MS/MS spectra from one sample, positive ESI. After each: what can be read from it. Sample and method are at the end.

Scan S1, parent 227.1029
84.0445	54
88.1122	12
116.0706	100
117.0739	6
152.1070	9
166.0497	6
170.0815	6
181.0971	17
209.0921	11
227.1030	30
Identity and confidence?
C10H14N2O4, [M+H]+: PyroGlu-Pro or an isomer (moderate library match). OC(=O)C1CCCN1C(=O)C1CCC(=O)N1. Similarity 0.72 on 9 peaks. It comes off at 0.5 min.
Peaks: 227.1030 = C10H15N2O4+ precursor; 209.0921 = C10H13N2O3+ (loss of H2O); 181.0971 = C9H13N2O2+ (loss of CH2O2); 116.0706 = C5H10NO2+ (loss of C5H5NO2); 84.0445 = C4H6NO+ (loss of C6H9NO3)

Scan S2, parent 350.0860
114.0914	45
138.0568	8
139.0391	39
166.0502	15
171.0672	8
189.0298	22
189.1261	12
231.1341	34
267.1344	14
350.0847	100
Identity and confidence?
Ion C14H17NNaO8+, likely [M+Na]+ of C14H17NO8; structure open. Another ion of the same compound would help confirm this. It comes off at 0.5 min.
Peaks: 350.0847 = C14H17NNaO8+ precursor; 171.0672 = C11H9NO+•; 166.0502 = C8H8NO3+ (loss of C6H9NaO5); 139.0391 = C7H7O3+; 114.0914 = C6H12NO+

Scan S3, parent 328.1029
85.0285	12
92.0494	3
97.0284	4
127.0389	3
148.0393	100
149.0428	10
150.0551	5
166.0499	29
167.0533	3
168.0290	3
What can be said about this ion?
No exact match. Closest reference: 3-[4-[(2S,3R,4S,5S,6R)-3,4,5-trihydroxy-6-(hydroxymethyl)oxan-2-yl]oxyphenyl]prop-2-enoic acid, O=C(O)C=Cc1ccc(OC2OC(CO)C(O)C(O)C2O)cc1 ([M+H]+ 327.1074), shifted by +0.9952 (+N -CH). Ion C14H18NO8+, neutral C14H17NO8. Treat the relationship as a lead only. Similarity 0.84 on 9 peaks. It comes off at 0.5 min.
Peaks: 166.0499 = C8H8NO3+ (loss of C6H10O5); 148.0393 = C8H6NO2+ (loss of C6H12O6); 127.0389 = C6H7O3+; 97.0284 = C5H5O2+; 92.0494 = C6H6N+; 85.0285 = C4H5O2+

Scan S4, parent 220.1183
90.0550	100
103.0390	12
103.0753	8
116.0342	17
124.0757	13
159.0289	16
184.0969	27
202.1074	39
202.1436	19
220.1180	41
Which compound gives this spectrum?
Tentative: pantothenic acid (C9H17NO5, [M+H]+), CC(C)(CO)C(O)C(=O)NCCC(=O)O, or a close isomer. It comes off at 0.6 min.
Peaks: 220.1180 = C9H18NO5+ precursor; 202.1074 = C9H16NO4+ (loss of H2O); 184.0969 = C9H14NO3+ (loss of 2 H2O); 124.0757 = C7H10NO+ (loss of C2H8O4); 116.0342 = C4H6NO3+ (loss of C5H12O2); 103.0753 = C5H11O2+ (loss of C4H7NO3); 90.0550 = C3H8NO2+ (loss of C6H10O3)

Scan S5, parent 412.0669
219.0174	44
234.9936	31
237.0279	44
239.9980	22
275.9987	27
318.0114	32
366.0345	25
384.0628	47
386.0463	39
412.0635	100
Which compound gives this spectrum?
Unknown. It comes off at 0.6 min.

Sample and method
Source: Zea mays with Bacillus subtilis
MS platform: Q-Exactive
Preparation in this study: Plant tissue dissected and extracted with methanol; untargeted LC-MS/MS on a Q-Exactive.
Treatment: Bacillus subtilis inoculation
Material: corn plant tissue
Extract: methanol
Data set: Corn-Bacillus Interaction V
